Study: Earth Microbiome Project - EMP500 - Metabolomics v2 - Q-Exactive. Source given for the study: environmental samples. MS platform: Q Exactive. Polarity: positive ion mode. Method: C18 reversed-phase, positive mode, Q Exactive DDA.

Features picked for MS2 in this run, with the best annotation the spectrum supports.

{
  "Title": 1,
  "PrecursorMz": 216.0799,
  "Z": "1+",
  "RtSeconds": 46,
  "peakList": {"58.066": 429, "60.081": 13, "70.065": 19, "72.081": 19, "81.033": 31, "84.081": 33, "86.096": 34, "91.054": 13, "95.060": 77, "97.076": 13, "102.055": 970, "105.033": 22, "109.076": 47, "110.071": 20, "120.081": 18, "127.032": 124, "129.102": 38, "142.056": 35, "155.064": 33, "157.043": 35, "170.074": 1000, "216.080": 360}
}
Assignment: Likely formula C8H13N3O2S ([M+H]+, ion C8H14N3O2S+). Estimated probability 0.83.
Assigned peaks: 216.080 C8H14N3O2S+ (precursor) | 170.074 C7H12N3S+ (CH2O2 lost) | 127.032 C5H7N2S+ (C3H7NO2 lost) | 109.076 C6H9N2+ (C2H5NO2S lost) | 102.055 C4H8NO2+ (C4H6N2S lost) | 95.060 C5H7N2+ (C3H7NO2S lost) | 58.066 C3H8N+ (C5H6N2O2S lost)

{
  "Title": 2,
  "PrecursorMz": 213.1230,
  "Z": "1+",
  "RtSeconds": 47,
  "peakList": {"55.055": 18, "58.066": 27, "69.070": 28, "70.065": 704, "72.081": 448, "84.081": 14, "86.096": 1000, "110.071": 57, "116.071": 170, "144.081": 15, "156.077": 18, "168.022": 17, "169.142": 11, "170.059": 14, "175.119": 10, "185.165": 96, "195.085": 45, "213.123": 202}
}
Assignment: Ion formula C10H17N2O3+; adduct and structure open. Estimated probability 1.00.
Assigned peaks: 213.123 C10H17N2O3+ (precursor) | 116.071 C5H10NO2+ (C5H7NO lost) | 86.096 C5H12N+ (C5H5NO3 lost) | 72.081 C4H10N+ (C6H7NO3 lost) | 70.065 C4H8N+ (C6H9NO3 lost)

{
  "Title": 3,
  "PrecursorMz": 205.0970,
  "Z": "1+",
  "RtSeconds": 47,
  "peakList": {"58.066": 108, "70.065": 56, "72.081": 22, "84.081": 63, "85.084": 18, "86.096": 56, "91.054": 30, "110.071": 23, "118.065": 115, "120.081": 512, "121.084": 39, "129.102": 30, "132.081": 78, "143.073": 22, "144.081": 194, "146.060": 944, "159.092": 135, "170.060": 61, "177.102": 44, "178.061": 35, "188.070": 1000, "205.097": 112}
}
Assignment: Ion formula C11H13N2O2+; adduct and structure open. Estimated probability 1.00.
Assigned peaks: 205.097 C11H13N2O2+ (precursor) | 188.070 C11H10NO2+ (NH3 lost) | 177.102 C10H13N2O+ (CO lost) | 170.060 C11H8NO+ (H2O + NH3 lost) | 159.092 C10H11N2+ (CH2O2 lost) | 146.060 C9H8NO+ (C2H5NO lost) | 144.081 C10H10N+ (CH3NO2 lost) | 132.081 C9H10N+ (C2H3NO2 lost) | 120.081 C8H10N+ (C3H3NO2 lost) | 118.065 C8H8N+ (C3H5NO2 lost) | 84.081 C5H10N+ (C6H3NO2 lost) | 70.065 C4H8N+ (C7H5NO2 lost) | 58.066 C3H8N+ (C8H5NO2 lost)
Candidates for C11H12N2O2 [M+H]+, with the chance of each: 0.12 O=C1CNC(=O)C(Cc2ccccc2)N1 | 0.88 none of these

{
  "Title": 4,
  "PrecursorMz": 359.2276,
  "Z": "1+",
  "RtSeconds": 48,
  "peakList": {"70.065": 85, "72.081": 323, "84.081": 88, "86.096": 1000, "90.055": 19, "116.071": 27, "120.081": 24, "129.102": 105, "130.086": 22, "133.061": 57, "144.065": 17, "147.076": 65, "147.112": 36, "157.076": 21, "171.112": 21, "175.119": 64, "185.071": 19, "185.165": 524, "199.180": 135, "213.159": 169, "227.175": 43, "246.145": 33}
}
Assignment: Likely formula C16H30N4O5 ([M+H]+, ion C16H31N4O5+). Estimated probability 0.96.
Assigned peaks: 227.175 C12H23N2O2+ (C4H8N2O3 lost) | 213.159 C11H21N2O2+ (C5H10N2O3 lost) | 199.180 C11H23N2O+ (C5H8N2O4 lost) | 185.165 C10H21N2O+ (C6H10N2O4 lost) | 175.119 C6H15N4O2+ (C10H16O3 lost) | 147.076 C5H11N2O3+ | 133.061 C4H9N2O3+ | 129.102 C6H13N2O+ | 86.096 C5H12N+ | 84.081 C5H10N+ | 72.081 C4H10N+ | 70.065 C4H8N+

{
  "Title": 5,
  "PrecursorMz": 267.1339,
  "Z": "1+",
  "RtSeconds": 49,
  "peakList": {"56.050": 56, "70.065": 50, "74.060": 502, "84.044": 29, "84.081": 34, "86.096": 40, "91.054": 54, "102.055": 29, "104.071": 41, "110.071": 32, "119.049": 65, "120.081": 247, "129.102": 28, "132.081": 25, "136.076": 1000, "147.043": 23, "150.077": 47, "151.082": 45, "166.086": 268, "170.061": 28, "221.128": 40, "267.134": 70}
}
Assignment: [M+H]+ of C13H18N2O4. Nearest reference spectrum H-Thr-Phe-OH, C(C)(O)C(N)C(=O)NC(Cc1ccccc1)C(=O)O; the fit is partial, so an isomer is as likely.
Assigned peaks: 267.134 C13H19N2O4+ (precursor) | 221.128 C12H17N2O2+ (CH2O2 lost) | 166.086 C9H12NO2+ (C4H7NO2 lost) | 136.076 C8H10NO+ (C5H9NO3 lost) | 129.102 C6H13N2O+ (C7H6O3 lost) | 120.081 C8H10N+ (C5H9NO4 lost) | 102.055 C4H8NO2+ (C9H11NO2 lost) | 91.054 C7H7+ (C6H12N2O4 lost) | 86.096 C5H12N+ (C8H7NO4 lost) | 84.081 C5H10N+ (C8H9NO4 lost) | 84.044 C4H6NO+ (C9H13NO3 lost) | 74.060 C3H8NO+ (C10H11NO3 lost) | 70.065 C4H8N+ (C9H11NO4 lost) | 56.050 C3H6N+

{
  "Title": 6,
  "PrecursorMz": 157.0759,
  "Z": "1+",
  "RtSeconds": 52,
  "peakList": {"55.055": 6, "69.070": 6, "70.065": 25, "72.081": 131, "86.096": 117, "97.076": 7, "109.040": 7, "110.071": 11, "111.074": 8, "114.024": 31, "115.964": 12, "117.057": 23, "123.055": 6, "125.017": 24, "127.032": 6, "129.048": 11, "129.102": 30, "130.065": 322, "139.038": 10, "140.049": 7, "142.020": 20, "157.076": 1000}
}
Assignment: Likely formula C10H8N2 ([M+H]+, ion C10H9N2+). Estimated probability 0.93.
Assigned peaks: 157.076 C10H9N2+ (precursor) | 130.065 C9H8N+ (HCN lost)

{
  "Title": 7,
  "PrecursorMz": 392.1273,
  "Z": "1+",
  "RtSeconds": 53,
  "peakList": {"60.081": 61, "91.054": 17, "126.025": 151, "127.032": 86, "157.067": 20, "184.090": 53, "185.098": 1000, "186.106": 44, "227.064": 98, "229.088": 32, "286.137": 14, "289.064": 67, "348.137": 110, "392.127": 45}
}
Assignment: Ion C18H22N3O5S+; neutral C18H21N3O5S, RDBE 10; structure open.
Assigned peaks: 392.127 C18H22N3O5S+ (precursor) | 348.137 C17H22N3O3S+ (CO2 lost) | 289.064 C14H13N2O3S+ (C4H9NO2 lost) | 227.064 C13H11N2S+ (C5H11NO5 lost) | 186.106 C8H16N3S+ | 184.090 C8H14N3S+ | 127.032 C5H7N2S+ | 126.025 C5H6N2S+• | 60.081 C3H10N+

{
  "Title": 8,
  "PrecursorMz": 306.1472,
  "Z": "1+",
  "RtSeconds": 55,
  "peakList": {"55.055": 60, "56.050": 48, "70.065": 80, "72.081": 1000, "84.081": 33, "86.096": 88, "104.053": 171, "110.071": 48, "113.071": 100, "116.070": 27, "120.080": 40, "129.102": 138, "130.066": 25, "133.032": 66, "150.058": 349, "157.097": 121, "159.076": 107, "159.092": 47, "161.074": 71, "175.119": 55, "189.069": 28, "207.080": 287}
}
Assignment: Likely formula C12H23N3O4S ([M+H]+, ion C12H24N3O4S+). Estimated probability 0.96.
Assigned peaks: 207.080 C7H15N2O3S+ (C5H9NO lost) | 161.074 C6H13N2OS+ (C6H11NO3 lost) | 159.092 C10H11N2+ (C2H13NO4S lost) | 159.076 C6H11N2O3+ (C6H13NOS lost) | 157.097 C7H13N2O2+ (C5H11NO2S lost) | 150.058 C5H12NO2S+ (C7H12N2O2 lost) | 133.032 C5H9O2S+ (C7H15N3O2 lost) | 129.102 C6H13N2O+ (C6H11NO3S lost) | 113.071 C5H9N2O+ (C7H15NO3S lost) | 110.071 C5H8N3+ (C7H16O4S lost) | 104.053 C4H10NS+ | 86.096 C5H12N+ | 72.081 C4H10N+ | 70.065 C4H8N+ | 56.050 C3H6N+ | 55.055 C4H7+
Candidates for C12H23N3O4S [M+H]+, with the chance of each: 0.23 Val-Gly-Met, CSCCC(NC(=O)CNC(=O)C(N)C(C)C)C(=O)O | 0.10 Gly-Val-Met, CSCCC(NC(=O)C(NC(=O)CN)C(C)C)C(=O)O | 0.67 none of these
